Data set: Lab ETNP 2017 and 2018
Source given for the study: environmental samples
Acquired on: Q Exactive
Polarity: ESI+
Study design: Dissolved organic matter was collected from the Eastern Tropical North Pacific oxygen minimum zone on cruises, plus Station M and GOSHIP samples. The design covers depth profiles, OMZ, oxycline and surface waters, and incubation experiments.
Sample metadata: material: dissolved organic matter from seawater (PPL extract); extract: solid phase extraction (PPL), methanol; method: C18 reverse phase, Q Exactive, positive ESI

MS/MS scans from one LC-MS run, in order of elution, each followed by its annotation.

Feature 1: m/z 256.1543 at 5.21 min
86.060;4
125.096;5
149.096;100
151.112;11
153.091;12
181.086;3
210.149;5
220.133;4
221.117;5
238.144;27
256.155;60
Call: The ion is C13H22NO4+. Confidence 0.94.
Peaks: 125.096 C8H13O+; 149.096 C10H13O+; 151.112 C10H15O+; 153.091 C9H13O2+; 210.149 C12H20NO2+ (CH2O2 lost); 220.133 C13H18NO2+ (2 H2O lost); 221.117 C13H17O3+ (H2O + NH3 lost); 238.144 C13H20NO3+ (H2O lost); 256.155 C13H22NO4+ (precursor)

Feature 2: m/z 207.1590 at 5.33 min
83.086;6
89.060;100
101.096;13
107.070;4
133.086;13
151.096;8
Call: The ion is C10H23O4+. Likely class: Organooxygen compounds. Confidence 1.00.
Peaks: 83.086 C6H11+; 89.060 C4H9O2+; 101.096 C6H13O+; 133.086 C6H13O3+ (C4H10O lost); 151.096 C6H15O4+ (C4H8 lost)

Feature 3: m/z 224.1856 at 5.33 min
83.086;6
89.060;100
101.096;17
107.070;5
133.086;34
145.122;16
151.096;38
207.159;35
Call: [M+NH4]+ of C10H22O4: Triethylene glycol monobutyl ether, CCCCOCCOCCOCCO. Likely class: Organooxygen compounds. Confidence 0.96.
Peaks: 83.086 C6H11+; 89.060 C4H9O2+; 101.096 C6H13O+; 107.070 C4H11O3+; 145.122 C8H17O2+ (C2H9NO2 lost); 151.096 C6H15O4+ (C4H11N lost); 207.159 C10H23O4+ (NH3 lost)
Structure candidates for C10H22O4 [M+NH4]+, most likely first: Triethylene glycol monobutyl ether, CCCCOCCOCCOCCO: 0.96; none of these: 0.04

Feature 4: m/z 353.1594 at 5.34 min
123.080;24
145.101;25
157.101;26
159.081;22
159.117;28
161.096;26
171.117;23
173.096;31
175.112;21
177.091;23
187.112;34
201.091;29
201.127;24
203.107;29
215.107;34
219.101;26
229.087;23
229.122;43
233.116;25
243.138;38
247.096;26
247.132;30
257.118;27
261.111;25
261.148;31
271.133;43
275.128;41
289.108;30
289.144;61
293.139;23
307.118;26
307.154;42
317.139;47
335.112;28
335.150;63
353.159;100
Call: Likely formula C18H24O7 ([M+H]+, ion C18H25O7+). Confidence 0.93.
Peaks: 123.080 C8H11O+; 145.101 C11H13+; 157.101 C12H13+; 159.081 C11H11O+; 159.117 C12H15+; 161.096 C11H13O+; 171.117 C13H15+; 173.096 C12H13O+; 175.112 C12H15O+; 177.091 C11H13O2+; 187.112 C13H15O+; 201.091 C13H13O2+; 201.127 C14H17O+; 203.107 C13H15O2+; 215.107 C14H15O2+; 219.101 C13H15O3+; 229.122 C15H17O2+; 233.116 C14H17O3+; 243.138 C16H19O2+; 247.096 C14H15O4+; 247.132 C15H19O3+; 257.118 C16H17O3+ (C2H8O4 lost); 261.111 C15H17O4+ (C3H8O3 lost); 261.148 C16H21O3+ (C2H4O4 lost); 271.133 C17H19O3+ (CH6O4 lost); 275.128 C16H19O4+ (C2H6O3 lost); 289.144 C17H21O4+ (CH2O2 + H2O lost); 293.139 C16H21O5+ (C2H4O2 lost); 307.118 C16H19O6+ (C2H6O lost); 307.154 C17H23O5+ (CH2O2 lost); 317.139 C18H21O5+ (2 H2O lost); 335.150 C18H23O6+ (H2O lost); 353.159 C18H25O7+ (precursor)

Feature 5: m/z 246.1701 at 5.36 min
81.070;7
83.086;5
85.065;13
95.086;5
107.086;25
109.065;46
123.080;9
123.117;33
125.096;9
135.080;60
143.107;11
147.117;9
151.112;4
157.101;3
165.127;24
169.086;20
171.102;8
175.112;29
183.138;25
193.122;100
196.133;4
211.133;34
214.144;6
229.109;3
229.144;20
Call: The ion is C12H24NO4+. Confidence 1.00.
Peaks: 81.070 C6H9+; 83.086 C6H11+; 85.065 C5H9O+; 95.086 C7H11+; 107.086 C8H11+; 109.065 C7H9O+; 123.080 C8H11O+; 123.117 C9H15+; 125.096 C8H13O+; 135.080 C9H11O+; 143.107 C8H15O2+; 147.117 C11H15+ (CH9NO4 lost); 151.112 C10H15O+ (C2H9NO3 lost); 165.127 C11H17O+ (CH7NO3 lost); 169.086 C9H13O3+ (C3H11NO lost); 171.102 C9H15O3+ (C3H9NO lost); 175.112 C12H15O+ (H9NO3 lost); 183.138 C11H19O2+ (CH5NO2 lost); 193.122 C12H17O2+ (2 H2O + NH3 lost); 211.133 C12H19O3+ (H2O + NH3 lost); 214.144 C11H20NO3+ (CH4O lost); 229.144 C12H21O4+ (NH3 lost)

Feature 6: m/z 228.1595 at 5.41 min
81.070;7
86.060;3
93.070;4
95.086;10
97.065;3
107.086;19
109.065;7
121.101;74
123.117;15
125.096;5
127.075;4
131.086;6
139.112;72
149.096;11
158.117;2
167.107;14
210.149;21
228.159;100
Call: The ion is C12H22NO3+. Confidence 0.97.
Peaks: 81.070 C6H9+; 86.060 C4H8NO+; 93.070 C7H9+; 95.086 C7H11+; 97.065 C6H9O+; 107.086 C8H11+; 109.065 C7H9O+; 121.101 C9H13+; 123.117 C9H15+; 125.096 C8H13O+; 127.075 C7H11O2+; 131.086 C10H11+ (C2H11NO3 lost); 139.112 C9H15O+ (C3H7NO2 lost); 149.096 C10H13O+ (C2H9NO2 lost); 167.107 C10H15O2+ (C2H7NO lost); 210.149 C12H20NO2+ (H2O lost); 228.159 C12H22NO3+ (precursor)

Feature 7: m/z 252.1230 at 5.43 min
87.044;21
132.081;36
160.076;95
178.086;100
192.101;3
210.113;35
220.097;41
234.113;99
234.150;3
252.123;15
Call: Likely formula C13H17NO4 ([M+H]+, ion C13H18NO4+). Likely class: Benzene and substituted derivatives. Confidence 0.99.
Peaks: 87.044 C4H7O2+; 132.081 C9H10N+; 160.076 C10H10NO+ (C3H8O3 lost); 178.086 C10H12NO2+ (C3H6O2 lost); 210.113 C11H16NO3+ (C2H2O lost); 220.097 C12H14NO3+ (CH4O lost); 234.113 C13H16NO3+ (H2O lost); 252.123 C13H18NO4+ (precursor)
Structure candidates for C13H17NO4 [M+H]+, most likely first: COCCN(C(C)=O)c1c(C)cccc1C(=O)O (in silico): 0.20; none of these: 0.80

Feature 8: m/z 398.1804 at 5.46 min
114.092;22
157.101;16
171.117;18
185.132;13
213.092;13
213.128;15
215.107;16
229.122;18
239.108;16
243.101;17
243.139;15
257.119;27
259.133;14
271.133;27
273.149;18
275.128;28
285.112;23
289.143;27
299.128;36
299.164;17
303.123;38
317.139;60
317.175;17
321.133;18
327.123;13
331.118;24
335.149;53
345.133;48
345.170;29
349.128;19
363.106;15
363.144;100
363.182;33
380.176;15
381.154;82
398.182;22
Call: The ion is C19H28NO8+. Confidence 1.00.
Peaks: 157.101 C12H13+; 171.117 C13H15+; 185.132 C14H17+; 213.092 C14H13O2+; 213.128 C15H17O+; 215.107 C14H15O2+; 229.122 C15H17O2+; 259.133 C16H19O3+; 271.133 C17H19O3+; 273.149 C17H21O3+; 275.128 C16H19O4+; 285.112 C17H17O4+; 289.143 C17H21O4+; 299.128 C18H19O4+ (CH9NO4 lost); 303.123 C17H19O5+ (C2H9NO3 lost); 317.139 C18H21O5+ (CH7NO3 lost); 321.133 C17H21O6+ (C2H7NO2 lost); 327.123 C19H19O5+ (H9NO3 lost); 331.118 C18H19O6+ (CH9NO2 lost); 335.149 C18H23O6+ (CH5NO2 lost); 345.133 C19H21O6+ (2 H2O + NH3 lost); 349.128 C18H21O7+ (CH7NO lost); 363.144 C19H23O7+ (H2O + NH3 lost); 381.154 C19H25O8+ (NH3 lost); 398.182 C19H28NO8+ (precursor)

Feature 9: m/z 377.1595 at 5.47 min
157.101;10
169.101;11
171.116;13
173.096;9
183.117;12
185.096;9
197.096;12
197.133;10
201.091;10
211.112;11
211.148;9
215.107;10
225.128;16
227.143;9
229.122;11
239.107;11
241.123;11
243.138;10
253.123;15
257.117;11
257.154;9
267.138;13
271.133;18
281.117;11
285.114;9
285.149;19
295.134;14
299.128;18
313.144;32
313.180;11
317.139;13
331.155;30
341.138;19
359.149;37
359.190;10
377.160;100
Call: The ion is C20H25O7+. Confidence 1.00.
Peaks: 157.101 C12H13+; 169.101 C13H13+; 171.116 C13H15+; 173.096 C12H13O+; 183.117 C14H15+; 185.096 C13H13O+; 197.096 C14H13O+; 197.133 C15H17+; 201.091 C13H13O2+; 211.112 C15H15O+; 211.148 C16H19+; 215.107 C14H15O2+; 225.128 C16H17O+; 227.143 C16H19O+; 229.122 C15H17O2+; 239.107 C16H15O2+; 241.123 C16H17O2+; 243.138 C16H19O2+; 253.123 C17H17O2+; 257.117 C16H17O3+; 257.154 C17H21O2+; 267.138 C18H19O2+; 271.133 C17H19O3+; 281.117 C18H17O3+ (C2H8O4 lost); 285.149 C18H21O3+ (C2H4O4 lost); 295.134 C19H19O3+ (CH6O4 lost); 299.128 C18H19O4+ (C2H6O3 lost); 313.144 C19H21O4+ (CH2O2 + H2O lost); 331.155 C19H23O5+ (CH2O2 lost); 341.138 C20H21O5+ (2 H2O lost); 359.149 C20H23O6+ (H2O lost); 377.160 C20H25O7+ (precursor)

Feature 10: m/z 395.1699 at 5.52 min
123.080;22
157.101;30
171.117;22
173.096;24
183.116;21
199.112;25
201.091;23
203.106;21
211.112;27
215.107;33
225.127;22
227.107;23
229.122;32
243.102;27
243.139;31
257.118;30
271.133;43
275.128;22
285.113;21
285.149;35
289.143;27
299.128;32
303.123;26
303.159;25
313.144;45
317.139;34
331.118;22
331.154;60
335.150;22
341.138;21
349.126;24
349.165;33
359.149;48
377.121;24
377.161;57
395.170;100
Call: Likely formula C20H26O8 ([M+H]+, ion C20H27O8+). Confidence 0.96.
Peaks: 123.080 C8H11O+; 157.101 C12H13+; 171.117 C13H15+; 173.096 C12H13O+; 183.116 C14H15+; 199.112 C14H15O+; 201.091 C13H13O2+; 203.106 C13H15O2+; 211.112 C15H15O+; 215.107 C14H15O2+; 225.127 C16H17O+; 227.107 C15H15O2+; 229.122 C15H17O2+; 243.102 C15H15O3+; 243.139 C16H19O2+; 257.118 C16H17O3+; 271.133 C17H19O3+; 275.128 C16H19O4+; 285.113 C17H17O4+; 285.149 C18H21O3+; 289.143 C17H21O4+; 299.128 C18H19O4+ (C2H8O4 lost); 303.123 C17H19O5+ (C3H8O3 lost); 303.159 C18H23O4+ (C2H4O4 lost); 313.144 C19H21O4+ (CH6O4 lost); 317.139 C18H21O5+ (C2H6O3 lost); 331.118 C18H19O6+ (C2H8O2 lost); 331.154 C19H23O5+ (CH2O2 + H2O lost); 341.138 C20H21O5+ (3 H2O lost); 349.165 C19H25O6+ (CH2O2 lost); 359.149 C20H23O6+ (2 H2O lost); 395.170 C20H27O8+ (precursor)

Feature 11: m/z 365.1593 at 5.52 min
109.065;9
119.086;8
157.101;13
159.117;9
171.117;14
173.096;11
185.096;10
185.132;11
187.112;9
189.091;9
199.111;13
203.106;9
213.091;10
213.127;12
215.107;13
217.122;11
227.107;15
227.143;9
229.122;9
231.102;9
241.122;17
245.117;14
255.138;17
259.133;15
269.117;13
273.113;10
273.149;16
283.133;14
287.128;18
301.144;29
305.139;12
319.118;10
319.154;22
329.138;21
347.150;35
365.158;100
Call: The ion is C19H25O7+. Confidence 1.00.
Peaks: 109.065 C7H9O+; 119.086 C9H11+; 157.101 C12H13+; 159.117 C12H15+; 171.117 C13H15+; 173.096 C12H13O+; 185.096 C13H13O+; 185.132 C14H17+; 187.112 C13H15O+; 189.091 C12H13O2+; 199.111 C14H15O+; 203.106 C13H15O2+; 213.091 C14H13O2+; 213.127 C15H17O+; 215.107 C14H15O2+; 217.122 C14H17O2+; 227.107 C15H15O2+; 227.143 C16H19O+; 229.122 C15H17O2+; 231.102 C14H15O3+; 241.122 C16H17O2+; 245.117 C15H17O3+; 255.138 C17H19O2+; 259.133 C16H19O3+; 269.117 C17H17O3+ (C2H8O4 lost); 273.113 C16H17O4+ (C3H8O3 lost); 273.149 C17H21O3+ (C2H4O4 lost); 283.133 C18H19O3+ (CH6O4 lost); 287.128 C17H19O4+ (C2H6O3 lost); 301.144 C18H21O4+ (CH2O2 + H2O lost); 305.139 C17H21O5+ (C2H4O2 lost); 319.118 C17H19O6+ (C2H6O lost); 319.154 C18H23O5+ (CH2O2 lost); 329.138 C19H21O5+ (2 H2O lost); 347.150 C19H23O6+ (H2O lost); 365.158 C19H25O7+ (precursor)

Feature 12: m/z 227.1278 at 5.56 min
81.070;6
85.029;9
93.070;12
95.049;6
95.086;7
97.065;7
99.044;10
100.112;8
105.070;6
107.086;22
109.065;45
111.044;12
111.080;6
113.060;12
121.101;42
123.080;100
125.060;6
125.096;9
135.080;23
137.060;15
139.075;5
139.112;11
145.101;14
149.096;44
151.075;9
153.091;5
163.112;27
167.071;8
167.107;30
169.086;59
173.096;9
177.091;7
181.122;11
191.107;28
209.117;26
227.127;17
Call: The ion is C12H19O4+. Confidence 1.00.
Peaks: 81.070 C6H9+; 85.029 C4H5O2+; 93.070 C7H9+; 95.049 C6H7O+; 95.086 C7H11+; 97.065 C6H9O+; 99.044 C5H7O2+; 105.070 C8H9+; 107.086 C8H11+; 109.065 C7H9O+; 111.044 C6H7O2+; 111.080 C7H11O+; 113.060 C6H9O2+; 121.101 C9H13+; 123.080 C8H11O+; 125.060 C7H9O2+; 125.096 C8H13O+; 135.080 C9H11O+ (C3H8O3 lost); 137.060 C8H9O2+ (C4H10O2 lost); 139.075 C8H11O2+ (C4H8O2 lost); 139.112 C9H15O+ (C3H4O3 lost); 145.101 C11H13+ (CH6O4 lost); 149.096 C10H13O+ (C2H6O3 lost); 151.075 C9H11O2+ (C3H8O2 lost); 153.091 C9H13O2+ (C3H6O2 lost); 163.112 C11H15O+ (CH2O2 + H2O lost); 167.071 C9H11O3+ (C3H8O lost); 167.107 C10H15O2+ (C2H4O2 lost); 169.086 C9H13O3+ (C3H6O lost); 173.096 C12H13O+ (3 H2O lost); 177.091 C11H13O2+ (CH6O2 lost); 181.122 C11H17O2+ (CH2O2 lost); 191.107 C12H15O2+ (2 H2O lost); 209.117 C12H17O3+ (H2O lost); 227.127 C12H19O4+ (precursor)

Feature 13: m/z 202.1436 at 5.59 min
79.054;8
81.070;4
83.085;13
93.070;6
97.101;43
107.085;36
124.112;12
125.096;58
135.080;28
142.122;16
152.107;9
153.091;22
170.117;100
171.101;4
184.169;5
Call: Likely formula C10H19NO3 ([M+H]+, ion C10H20NO3+). Likely class: Fatty Acyls. Confidence 0.99.
Peaks: 79.054 C6H7+; 83.085 C6H11+; 93.070 C7H9+; 97.101 C7H13+; 107.085 C8H11+ (C2H9NO3 lost); 124.112 C8H14N+ (C2H6O3 lost); 125.096 C8H13O+ (C2H7NO2 lost); 135.080 C9H11O+ (CH9NO2 lost); 142.122 C8H16NO+ (C2H4O2 lost); 152.107 C9H14NO+ (CH6O2 lost); 153.091 C9H13O2+ (CH7NO lost); 170.117 C9H16NO2+ (CH4O lost)
Structure candidates for C10H19NO3 [M+H]+, most likely first: methyl 9-amino-9-oxononanoate, COC(=O)CCCCCCCC(N)=O: 0.42; 10-amino-10-oxodecanoic acid, NC(=O)CCCCCCCCC(=O)O: 0.03; 8-amino-3,6-dimethyl-8-oxooctanoic acid, CC(CCC(C)CC(=O)O)CC(N)=O: 0.03; none of these: 0.52

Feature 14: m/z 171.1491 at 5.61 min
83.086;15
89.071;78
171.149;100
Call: Likely formula C9H18N2O ([M+H]+, ion C9H19N2O+). Confidence 0.92.
Peaks: 83.086 C6H11+ (C3H8N2O lost); 89.071 C3H9N2O+ (C6H10 lost); 171.149 C9H19N2O+ (precursor)
Structure candidates for C9H18N2O [M+H]+, most likely first: 2-amino-N-cyclohexylpropanamide, CC(N)C(=O)NC1CCCCC1: 0.08; 2-(methylamino)-N-(1-methylcyclopentyl)acetamide, CNCC(=O)NC1(C)CCCC1: 0.04; 1-Cyclohexyl-3-ethylurea, CCNC(=O)NC1CCCCC1: 0.04; none of these: 0.84

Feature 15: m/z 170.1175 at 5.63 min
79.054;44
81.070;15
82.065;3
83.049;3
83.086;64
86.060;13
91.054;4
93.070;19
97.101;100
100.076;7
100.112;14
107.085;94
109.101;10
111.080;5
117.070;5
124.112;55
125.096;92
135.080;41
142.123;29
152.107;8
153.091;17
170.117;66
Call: The ion is C9H16NO2+. May be an in-source fragment. Confidence 1.00.
Peaks: 79.054 C6H7+ (C3H9NO2 lost); 81.070 C6H9+ (C3H7NO2 lost); 83.086 C6H11+ (C3H5NO2 lost); 86.060 C4H8NO+ (C5H8O lost); 91.054 C7H7+ (C2H9NO2 lost); 93.070 C7H9+ (C2H7NO2 lost); 97.101 C7H13+ (C2H3NO2 lost); 100.076 C5H10NO+ (C4H6O lost); 100.112 C6H14N+ (C3H2O2 lost); 107.085 C8H11+ (CH5NO2 lost); 109.101 C8H13+ (CH3NO2 lost); 111.080 C7H11O+ (C2H5NO lost); 117.070 C9H9+ (2 H2O + NH3 lost); 124.112 C8H14N+ (CH2O2 lost); 125.096 C8H13O+ (CH3NO lost); 135.080 C9H11O+ (H2O + NH3 lost); 142.123 C8H16NO+ (CO lost); 152.107 C9H14NO+ (H2O lost); 153.091 C9H13O2+ (NH3 lost); 170.117 C9H16NO2+ (precursor)

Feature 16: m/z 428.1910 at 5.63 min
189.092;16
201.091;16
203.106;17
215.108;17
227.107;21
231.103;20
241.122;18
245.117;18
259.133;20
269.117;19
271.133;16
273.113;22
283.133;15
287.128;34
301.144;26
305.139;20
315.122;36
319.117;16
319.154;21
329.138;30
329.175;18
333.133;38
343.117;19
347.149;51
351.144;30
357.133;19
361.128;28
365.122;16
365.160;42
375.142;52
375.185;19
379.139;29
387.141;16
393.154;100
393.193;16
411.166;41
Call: Likely formula C20H26O9 ([M+NH4]+, ion C20H30NO9+). Confidence 0.98.
Peaks: 189.092 C12H13O2+; 201.091 C13H13O2+; 203.106 C13H15O2+; 215.108 C14H15O2+; 227.107 C15H15O2+; 245.117 C15H17O3+; 259.133 C16H19O3+; 269.117 C17H17O3+; 271.133 C17H19O3+; 283.133 C18H19O3+; 287.128 C17H19O4+; 301.144 C18H21O4+; 305.139 C17H21O5+; 315.122 C18H19O5+; 319.117 C17H19O6+; 319.154 C18H23O5+; 329.138 C19H21O5+ (CH9NO4 lost); 333.133 C18H21O6+ (C2H9NO3 lost); 343.117 C19H19O6+ (CH11NO3 lost); 347.149 C19H23O6+ (CH7NO3 lost); 351.144 C18H23O7+ (C2H7NO2 lost); 357.133 C20H21O6+ (H9NO3 lost); 361.128 C19H21O7+ (CH9NO2 lost); 365.122 C18H21O8+ (C2H9NO lost); 365.160 C19H25O7+ (CH5NO2 lost); 379.139 C19H23O8+ (CH7NO lost); 393.154 C20H25O8+ (H2O + NH3 lost); 411.166 C20H27O9+ (NH3 lost)

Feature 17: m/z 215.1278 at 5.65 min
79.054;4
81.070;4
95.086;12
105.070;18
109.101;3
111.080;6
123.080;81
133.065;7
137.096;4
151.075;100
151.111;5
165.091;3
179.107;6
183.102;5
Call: The ion is C11H19O4+. Confidence 1.00.
Peaks: 81.070 C6H9+; 95.086 C7H11+; 105.070 C8H9+; 111.080 C7H11O+; 123.080 C8H11O+ (C3H8O3 lost); 133.065 C9H9O+ (C2H10O3 lost); 137.096 C9H13O+ (C2H6O3 lost); 151.075 C9H11O2+ (C2H8O2 lost); 151.111 C10H15O+ (CH2O2 + H2O lost); 179.107 C11H15O2+ (2 H2O lost); 183.102 C10H15O3+ (CH4O lost)

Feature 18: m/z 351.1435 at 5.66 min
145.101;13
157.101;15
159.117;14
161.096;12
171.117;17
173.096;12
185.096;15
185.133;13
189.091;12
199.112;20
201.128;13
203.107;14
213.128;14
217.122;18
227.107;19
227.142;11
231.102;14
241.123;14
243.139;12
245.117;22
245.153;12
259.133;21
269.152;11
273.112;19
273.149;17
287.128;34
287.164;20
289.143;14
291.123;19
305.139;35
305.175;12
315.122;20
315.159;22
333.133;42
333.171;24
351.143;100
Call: The ion is C18H23O7+. Confidence 0.99.
Peaks: 145.101 C11H13+; 157.101 C12H13+; 159.117 C12H15+; 161.096 C11H13O+; 171.117 C13H15+; 173.096 C12H13O+; 185.096 C13H13O+; 185.133 C14H17+; 189.091 C12H13O2+; 199.112 C14H15O+; 201.128 C14H17O+; 203.107 C13H15O2+; 213.128 C15H17O+; 217.122 C14H17O2+; 227.107 C15H15O2+; 227.142 C16H19O+; 231.102 C14H15O3+; 241.123 C16H17O2+; 243.139 C16H19O2+; 245.117 C15H17O3+; 245.153 C16H21O2+; 259.133 C16H19O3+ (C2H4O4 lost); 273.112 C16H17O4+ (C2H6O3 lost); 273.149 C17H21O3+ (CH2O4 lost); 287.128 C17H19O4+ (CH2O2 + H2O lost); 289.143 C17H21O4+ (CH2O3 lost); 291.123 C16H19O5+ (C2H4O2 lost); 305.139 C17H21O5+ (CH2O2 lost); 315.122 C18H19O5+ (2 H2O lost); 333.133 C18H21O6+ (H2O lost); 351.143 C18H23O7+ (precursor)
